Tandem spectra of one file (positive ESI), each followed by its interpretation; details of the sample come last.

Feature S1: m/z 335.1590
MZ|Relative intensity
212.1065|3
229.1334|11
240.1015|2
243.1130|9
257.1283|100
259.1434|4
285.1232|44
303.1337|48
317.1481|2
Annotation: Ion C17H23N2O5+, likely [M+H]+ of C17H22N2O5; structure open. Retention 185 s.
Annotated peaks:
303.1337 C16H19N2O4+
285.1232 C16H17N2O3+
259.1434 C15H19N2O2+
257.1283 C15H17N2O2+
243.1130 C14H15N2O2+
229.1334 C14H17N2O+

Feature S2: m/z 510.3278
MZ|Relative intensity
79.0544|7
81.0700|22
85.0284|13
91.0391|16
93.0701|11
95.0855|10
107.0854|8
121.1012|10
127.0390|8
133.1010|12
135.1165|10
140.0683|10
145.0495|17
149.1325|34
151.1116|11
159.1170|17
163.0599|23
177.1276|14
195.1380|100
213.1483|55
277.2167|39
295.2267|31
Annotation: Ion C24H48NO10+, likely [M+NH4]+ of C24H44O10; structure open. Likely class: Fatty Acyls. Retention 202 s.
Annotated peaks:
277.2167 C18H29O2+
213.1483 C12H21O3+
195.1380 C12H19O2+
177.1276 C12H17O+
163.0599 C6H11O5+
159.1170 C12H15+
151.1116 C10H15O+
149.1325 C11H17+
145.0495 C6H9O4+
135.1165 C10H15+
133.1010 C10H13+
127.0390 C6H7O3+
121.1012 C9H13+
107.0854 C8H11+
95.0855 C7H11+
93.0701 C7H9+
91.0391 C3H7O3+
85.0284 C4H5O2+
81.0700 C6H9+
79.0544 C6H7+

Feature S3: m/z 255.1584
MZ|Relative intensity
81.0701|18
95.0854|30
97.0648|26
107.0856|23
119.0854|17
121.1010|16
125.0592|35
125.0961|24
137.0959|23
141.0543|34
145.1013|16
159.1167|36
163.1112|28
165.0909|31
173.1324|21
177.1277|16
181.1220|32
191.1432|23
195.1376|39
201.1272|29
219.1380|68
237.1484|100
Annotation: Best ion formula, uncertain: C14H23O4+. Retention 207 s.
Annotated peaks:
237.1484 C14H21O3+
219.1380 C14H19O2+
201.1272 C14H17O+
195.1376 C12H19O2+
191.1432 C13H19O+
181.1220 C11H17O2+
177.1277 C12H17O+
173.1324 C13H17+
165.0909 C10H13O2+
163.1112 C11H15O+
159.1167 C12H15+
145.1013 C11H13+
141.0543 C7H9O3+
137.0959 C9H13O+
125.0961 C8H13O+
125.0592 C7H9O2+
121.1010 C9H13+
119.0854 C9H11+
107.0856 C8H11+
97.0648 C6H9O+
95.0854 C7H11+
81.0701 C6H9+

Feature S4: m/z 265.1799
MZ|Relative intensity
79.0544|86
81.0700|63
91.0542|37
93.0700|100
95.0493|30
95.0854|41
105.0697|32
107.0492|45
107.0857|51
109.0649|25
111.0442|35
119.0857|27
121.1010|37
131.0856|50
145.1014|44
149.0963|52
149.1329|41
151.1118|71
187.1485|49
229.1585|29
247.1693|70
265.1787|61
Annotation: Composition C16H25O3+; not identified further. Retention 189 s.
Annotated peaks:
265.1787 C16H25O3+ (precursor)
247.1693 C16H23O2+
229.1585 C16H21O+
187.1485 C14H19+
151.1118 C10H15O+
149.1329 C11H17+
149.0963 C10H13O+
145.1014 C11H13+
131.0856 C10H11+
121.1010 C9H13+
119.0857 C9H11+
111.0442 C6H7O2+
109.0649 C7H9O+
107.0857 C8H11+
107.0492 C7H7O+
105.0697 C8H9+
95.0854 C7H11+
95.0493 C6H7O+
93.0700 C7H9+
91.0542 C7H7+
81.0700 C6H9+
79.0544 C6H7+

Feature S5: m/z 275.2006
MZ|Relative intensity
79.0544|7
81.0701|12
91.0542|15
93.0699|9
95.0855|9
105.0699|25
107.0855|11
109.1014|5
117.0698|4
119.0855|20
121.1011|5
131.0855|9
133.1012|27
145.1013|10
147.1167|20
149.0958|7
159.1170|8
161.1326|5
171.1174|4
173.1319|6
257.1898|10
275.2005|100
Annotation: Composition C18H27O2+; not identified further. May be an in-source fragment. Retention 208 s.
Annotated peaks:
275.2005 C18H27O2+ (precursor)
257.1898 C18H25O+
173.1319 C13H17+
171.1174 C13H15+
161.1326 C12H17+
159.1170 C12H15+
149.0958 C10H13O+
147.1167 C11H15+
145.1013 C11H13+
133.1012 C10H13+
131.0855 C10H11+
121.1011 C9H13+
119.0855 C9H11+
117.0698 C9H9+
109.1014 C8H13+
107.0855 C8H11+
105.0699 C8H9+
95.0855 C7H11+
93.0699 C7H9+
91.0542 C7H7+
81.0701 C6H9+
79.0544 C6H7+

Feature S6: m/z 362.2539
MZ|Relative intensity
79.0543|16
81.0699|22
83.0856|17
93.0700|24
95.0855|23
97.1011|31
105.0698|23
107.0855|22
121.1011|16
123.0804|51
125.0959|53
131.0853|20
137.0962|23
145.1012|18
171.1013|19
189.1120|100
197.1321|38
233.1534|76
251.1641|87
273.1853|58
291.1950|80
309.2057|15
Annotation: Ion C18H36NO6+, likely [M+NH4]+ of C18H32O6; structure open. Retention 186 s.
Candidates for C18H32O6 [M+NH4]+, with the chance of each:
FA 18:2+4O, CCC(O)C1CC(O)C(C=CC(O)CCCCCCCC(=O)O)O1: 0.06
delta14-10-PhytoF, CCC(O)C=CC1OC(C(O)CCCCCCCC(=O)O)CC1O: 0.05
delta14-9-PhytoF, CCC(O)C=CC(O)C1CC(O)C(CCCCCCCC(=O)O)O1: 0.04
delta10-13-PhytoF, CCC1OC(C(O)C=CC(O)CCCCCCCC(=O)O)CC1O: 0.03
other: 0.82
Annotated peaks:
309.2057 C18H29O4+
291.1950 C18H27O3+
273.1853 C18H25O2+
251.1641 C15H23O3+
233.1534 C15H21O2+
197.1321 C15H17+
189.1120 C9H17O4+
171.1013 C9H15O3+
145.1012 C11H13+
137.0962 C9H13O+
131.0853 C10H11+
125.0959 C8H13O+
123.0804 C8H11O+
121.1011 C9H13+
107.0855 C8H11+
105.0698 C8H9+
97.1011 C7H13+
95.0855 C7H11+
93.0700 C7H9+
83.0856 C6H11+
81.0699 C6H9+
79.0543 C6H7+

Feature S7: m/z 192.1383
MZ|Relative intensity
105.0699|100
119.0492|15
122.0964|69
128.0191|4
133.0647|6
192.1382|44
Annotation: Composition C12H18NO+; not identified further. Retention 205 s.
Annotated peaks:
192.1382 C12H18NO+ (precursor)
133.0647 C9H9O+
122.0964 C8H12N+
119.0492 C8H7O+
105.0699 C8H9+

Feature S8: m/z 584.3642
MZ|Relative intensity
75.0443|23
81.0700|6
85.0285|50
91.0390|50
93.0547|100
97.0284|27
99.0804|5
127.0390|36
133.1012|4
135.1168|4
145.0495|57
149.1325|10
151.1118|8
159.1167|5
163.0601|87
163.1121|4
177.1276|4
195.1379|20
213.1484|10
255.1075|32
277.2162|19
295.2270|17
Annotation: Ion C27H54NO12+, likely [M+NH4]+ of C27H50O12; structure open. Retention 200 s.
Annotated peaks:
295.2270 C18H31O3+
277.2162 C18H29O2+
255.1075 C9H19O8+
213.1484 C12H21O3+
195.1379 C12H19O2+
177.1276 C12H17O+
163.0601 C6H11O5+
159.1167 C12H15+
151.1118 C10H15O+
149.1325 C11H17+
145.0495 C6H9O4+
135.1168 C10H15+
133.1012 C10H13+
127.0390 C6H7O3+
99.0804 C6H11O+
97.0284 C5H5O2+
93.0547 C3H9O3+
91.0390 C3H7O3+
85.0285 C4H5O2+
81.0700 C6H9+
75.0443 C3H7O2+

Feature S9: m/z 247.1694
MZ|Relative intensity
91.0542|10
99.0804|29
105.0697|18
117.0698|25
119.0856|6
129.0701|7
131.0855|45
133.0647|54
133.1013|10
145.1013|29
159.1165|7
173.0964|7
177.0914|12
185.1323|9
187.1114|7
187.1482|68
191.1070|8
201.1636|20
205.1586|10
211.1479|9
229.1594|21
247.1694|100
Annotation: Composition C16H23O2+; not identified further. Retention 196 s.
Annotated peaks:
247.1694 C16H23O2+ (precursor)
229.1594 C16H21O+
211.1479 C16H19+
205.1586 C14H21O+
201.1636 C15H21+
191.1070 C12H15O2+
187.1482 C14H19+
187.1114 C13H15O+
185.1323 C14H17+
177.0914 C11H13O2+
173.0964 C12H13O+
159.1165 C12H15+
145.1013 C11H13+
133.1013 C10H13+
133.0647 C9H9O+
131.0855 C10H11+
129.0701 C10H9+
119.0856 C9H11+
117.0698 C9H9+
105.0697 C8H9+
99.0804 C6H11O+
91.0542 C7H7+

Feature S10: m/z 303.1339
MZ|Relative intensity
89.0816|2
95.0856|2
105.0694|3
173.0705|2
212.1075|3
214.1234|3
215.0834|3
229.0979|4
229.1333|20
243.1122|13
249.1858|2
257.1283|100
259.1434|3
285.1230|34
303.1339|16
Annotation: Composition C16H19N2O4+; not identified further. Retention 185 s.
Annotated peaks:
303.1339 C16H19N2O4+ (precursor)
285.1230 C16H17N2O3+
257.1283 C15H17N2O2+
243.1122 C14H15N2O2+
229.1333 C14H17N2O+
229.0979 C13H13N2O2+

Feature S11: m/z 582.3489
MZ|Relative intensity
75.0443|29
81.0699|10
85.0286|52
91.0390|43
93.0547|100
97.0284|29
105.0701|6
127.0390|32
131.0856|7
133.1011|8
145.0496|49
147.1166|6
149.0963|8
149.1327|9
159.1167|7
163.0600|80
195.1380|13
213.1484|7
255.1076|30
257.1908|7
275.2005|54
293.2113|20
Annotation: Ion C27H52NO12+, likely [M+NH4]+ of C27H48O12; structure open. Retention 192 s.
Annotated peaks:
293.2113 C18H29O3+
275.2005 C18H27O2+
257.1908 C18H25O+
255.1076 C9H19O8+
213.1484 C12H21O3+
195.1380 C12H19O2+
163.0600 C6H11O5+
159.1167 C12H15+
149.1327 C11H17+
149.0963 C10H13O+
147.1166 C11H15+
145.0496 C6H9O4+
133.1011 C10H13+
131.0856 C10H11+
127.0390 C6H7O3+
105.0701 C8H9+
97.0284 C5H5O2+
93.0547 C3H9O3+
91.0390 C3H7O3+
85.0286 C4H5O2+
81.0699 C6H9+
75.0443 C3H7O2+

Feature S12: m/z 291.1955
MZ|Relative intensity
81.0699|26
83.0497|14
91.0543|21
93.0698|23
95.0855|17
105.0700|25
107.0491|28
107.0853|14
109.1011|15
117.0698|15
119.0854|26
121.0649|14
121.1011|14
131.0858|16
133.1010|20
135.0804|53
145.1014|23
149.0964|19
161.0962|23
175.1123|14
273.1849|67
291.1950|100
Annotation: Composition C18H27O3+; not identified further. Retention 211 s.
Annotated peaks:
291.1950 C18H27O3+ (precursor)
273.1849 C18H25O2+
175.1123 C12H15O+
161.0962 C11H13O+
149.0964 C10H13O+
145.1014 C11H13+
135.0804 C9H11O+
133.1010 C10H13+
131.0858 C10H11+
121.1011 C9H13+
121.0649 C8H9O+
119.0854 C9H11+
117.0698 C9H9+
109.1011 C8H13+
107.0853 C8H11+
107.0491 C7H7O+
105.0700 C8H9+
95.0855 C7H11+
93.0698 C7H9+
91.0543 C7H7+
83.0497 C5H7O+
81.0699 C6H9+

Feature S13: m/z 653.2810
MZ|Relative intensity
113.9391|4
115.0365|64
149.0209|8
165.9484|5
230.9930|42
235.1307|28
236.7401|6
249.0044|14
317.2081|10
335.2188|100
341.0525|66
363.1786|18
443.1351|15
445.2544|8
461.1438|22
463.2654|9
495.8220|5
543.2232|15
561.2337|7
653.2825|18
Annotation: No confident match or formula. Retention 189 s.

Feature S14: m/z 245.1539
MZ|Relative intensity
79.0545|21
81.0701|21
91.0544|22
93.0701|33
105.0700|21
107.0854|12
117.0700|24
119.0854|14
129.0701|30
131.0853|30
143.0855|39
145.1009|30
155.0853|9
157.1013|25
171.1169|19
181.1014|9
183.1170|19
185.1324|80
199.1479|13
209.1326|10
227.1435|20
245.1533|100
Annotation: Composition C16H21O2+; not identified further. Retention 205 s.
Annotated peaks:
245.1533 C16H21O2+ (precursor)
227.1435 C16H19O+
209.1326 C16H17+
199.1479 C15H19+
185.1324 C14H17+
183.1170 C14H15+
181.1014 C14H13+
171.1169 C13H15+
157.1013 C12H13+
155.0853 C12H11+
145.1009 C11H13+
143.0855 C11H11+
131.0853 C10H11+
129.0701 C10H9+
119.0854 C9H11+
117.0700 C9H9+
107.0854 C8H11+
105.0700 C8H9+
93.0701 C7H9+
91.0544 C7H7+
81.0701 C6H9+
79.0545 C6H7+

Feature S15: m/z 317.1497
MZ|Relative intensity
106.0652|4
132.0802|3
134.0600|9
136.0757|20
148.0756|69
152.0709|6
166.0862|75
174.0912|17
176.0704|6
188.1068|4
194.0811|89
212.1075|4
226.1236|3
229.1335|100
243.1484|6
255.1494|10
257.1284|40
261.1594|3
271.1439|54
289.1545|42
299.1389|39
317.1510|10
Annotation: Composition C17H21N2O4+; not identified further. Retention 186 s.
Annotated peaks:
317.1510 C17H21N2O4+ (precursor)
299.1389 C17H19N2O3+
289.1545 C16H21N2O3+
271.1439 C16H19N2O2+
257.1284 C15H17N2O2+
255.1494 C16H19N2O+
243.1484 C15H19N2O+
229.1335 C14H17N2O+
194.0811 C10H12NO3+
176.0704 C10H10NO2+
174.0912 C11H12NO+
166.0862 C9H12NO2+
152.0709 C8H10NO2+
148.0756 C9H10NO+
136.0757 C8H10NO+
134.0600 C8H8NO+

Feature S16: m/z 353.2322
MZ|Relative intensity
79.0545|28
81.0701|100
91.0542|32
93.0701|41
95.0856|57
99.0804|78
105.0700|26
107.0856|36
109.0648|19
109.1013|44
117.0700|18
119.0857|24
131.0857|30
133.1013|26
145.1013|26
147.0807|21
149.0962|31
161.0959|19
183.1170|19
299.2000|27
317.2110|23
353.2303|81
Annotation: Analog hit: FA 18:2;O3 | [M+H-H2O]+ | delta +42.0106 | +C2H2O. Ion formula C20H33O5+. The link is tentative. Retention 194 s.
Annotated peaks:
353.2303 C20H33O5+ (precursor)
317.2110 C20H29O3+
299.2000 C20H27O2+
161.0959 C11H13O+
149.0962 C10H13O+
147.0807 C10H11O+
145.1013 C11H13+
133.1013 C10H13+
131.0857 C10H11+
119.0857 C9H11+
117.0700 C9H9+
109.1013 C8H13+
109.0648 C7H9O+
107.0856 C8H11+
105.0700 C8H9+
95.0856 C7H11+
93.0701 C7H9+
91.0542 C7H7+
81.0701 C6H9+
79.0545 C6H7+

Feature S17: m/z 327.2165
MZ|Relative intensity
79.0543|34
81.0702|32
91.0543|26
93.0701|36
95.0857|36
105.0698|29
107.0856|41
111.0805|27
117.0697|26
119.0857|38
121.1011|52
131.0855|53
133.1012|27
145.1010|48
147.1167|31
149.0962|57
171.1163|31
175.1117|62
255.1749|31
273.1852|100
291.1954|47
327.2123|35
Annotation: Ion C18H31O5+, likely [M+H]+ of C18H30O5; structure open. Retention 208 s.
Annotated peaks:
291.1954 C18H27O3+
273.1852 C18H25O2+
255.1749 C18H23O+
175.1117 C12H15O+
171.1163 C13H15+
149.0962 C10H13O+
147.1167 C11H15+
145.1010 C11H13+
133.1012 C10H13+
131.0855 C10H11+
121.1011 C9H13+
119.0857 C9H11+
117.0697 C9H9+
111.0805 C7H11O+
107.0856 C8H11+
105.0698 C8H9+
95.0857 C7H11+
93.0701 C7H9+
91.0543 C7H7+
81.0702 C6H9+
79.0543 C6H7+

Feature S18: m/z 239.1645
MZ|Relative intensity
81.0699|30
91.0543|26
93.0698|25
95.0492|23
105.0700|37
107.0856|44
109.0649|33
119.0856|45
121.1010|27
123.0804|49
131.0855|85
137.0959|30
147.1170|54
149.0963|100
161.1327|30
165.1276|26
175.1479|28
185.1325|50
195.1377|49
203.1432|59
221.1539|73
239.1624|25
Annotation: Ion C14H23O3+, likely [M+H]+ of C14H22O3; structure open. Retention 197 s.
Annotated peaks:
239.1624 C14H23O3+ (precursor)
221.1539 C14H21O2+
203.1432 C14H19O+
195.1377 C12H19O2+
185.1325 C14H17+
175.1479 C13H19+
165.1276 C11H17O+
161.1327 C12H17+
149.0963 C10H13O+
147.1170 C11H15+
137.0959 C9H13O+
131.0855 C10H11+
123.0804 C8H11O+
121.1010 C9H13+
119.0856 C9H11+
109.0649 C7H9O+
107.0856 C8H11+
105.0700 C8H9+
95.0492 C6H7O+
93.0698 C7H9+
91.0543 C7H7+
81.0699 C6H9+

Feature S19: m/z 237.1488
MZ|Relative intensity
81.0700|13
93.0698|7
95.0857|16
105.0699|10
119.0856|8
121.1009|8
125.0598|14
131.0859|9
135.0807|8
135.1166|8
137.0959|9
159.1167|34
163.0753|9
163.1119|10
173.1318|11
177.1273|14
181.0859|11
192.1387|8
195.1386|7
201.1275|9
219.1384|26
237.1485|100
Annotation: Composition C14H21O3+; not identified further. Retention 207 s.
Annotated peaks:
237.1485 C14H21O3+ (precursor)
219.1384 C14H19O2+
201.1275 C14H17O+
195.1386 C12H19O2+
181.0859 C10H13O3+
177.1273 C12H17O+
173.1318 C13H17+
163.1119 C11H15O+
163.0753 C10H11O2+
159.1167 C12H15+
137.0959 C9H13O+
135.1166 C10H15+
135.0807 C9H11O+
131.0859 C10H11+
125.0598 C7H9O2+
121.1009 C9H13+
119.0856 C9H11+
105.0699 C8H9+
95.0857 C7H11+
93.0698 C7H9+
81.0700 C6H9+

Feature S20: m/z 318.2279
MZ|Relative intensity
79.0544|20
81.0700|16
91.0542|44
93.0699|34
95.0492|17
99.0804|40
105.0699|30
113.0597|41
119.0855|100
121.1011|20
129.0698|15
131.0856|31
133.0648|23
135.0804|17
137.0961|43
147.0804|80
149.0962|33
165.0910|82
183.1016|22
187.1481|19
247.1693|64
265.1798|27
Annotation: Ion C16H32NO5+, likely [M+NH4]+ of C16H28O5; structure open. Retention 195 s.
Annotated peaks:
265.1798 C16H25O3+
247.1693 C16H23O2+
187.1481 C14H19+
165.0910 C10H13O2+
149.0962 C10H13O+
147.0804 C10H11O+
137.0961 C9H13O+
135.0804 C9H11O+
133.0648 C9H9O+
131.0856 C10H11+
129.0698 C10H9+
121.1011 C9H13+
119.0855 C9H11+
113.0597 C6H9O2+
105.0699 C8H9+
99.0804 C6H11O+
95.0492 C6H7O+
93.0699 C7H9+
91.0542 C7H7+
81.0700 C6H9+
79.0544 C6H7+

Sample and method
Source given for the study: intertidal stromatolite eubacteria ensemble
Mass spectrometer: Q Exactive
Preparation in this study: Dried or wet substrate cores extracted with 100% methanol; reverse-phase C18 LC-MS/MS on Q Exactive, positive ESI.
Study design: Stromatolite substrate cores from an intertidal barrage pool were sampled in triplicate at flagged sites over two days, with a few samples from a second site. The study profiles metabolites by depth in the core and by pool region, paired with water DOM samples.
Sample metadata: material: stromatolite substrate core; core depth: bottom; time: day 2; setting: Middle of pool; extract: methanol (100%); method: C18 reverse phase, positive ESI, Q Exactive
Project: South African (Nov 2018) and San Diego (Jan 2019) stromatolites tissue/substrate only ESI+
